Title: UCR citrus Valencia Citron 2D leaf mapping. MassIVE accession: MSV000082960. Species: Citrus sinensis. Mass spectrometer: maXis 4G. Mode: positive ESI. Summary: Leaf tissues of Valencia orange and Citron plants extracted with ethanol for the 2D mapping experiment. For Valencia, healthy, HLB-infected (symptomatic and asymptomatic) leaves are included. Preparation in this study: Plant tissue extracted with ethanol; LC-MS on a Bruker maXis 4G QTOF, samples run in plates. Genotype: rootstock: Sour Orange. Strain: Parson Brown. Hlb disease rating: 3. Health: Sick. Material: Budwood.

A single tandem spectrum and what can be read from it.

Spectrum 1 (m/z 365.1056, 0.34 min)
117.059/21
122.100/16
146.994/18
171.018/24
185.043/112 C6H10NaO5+
186.045/33
198.021/16
203.008/24
203.051/270 C6H12NaO6+
209.035/19
232.084/20
237.045/20
246.909/26
290.094/20
290.770/17
345.008/34
363.097/37
365.105/999 C12H22NaO11+ (precursor)

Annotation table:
1 (365.1056): The ion is C12H22NaO11+.
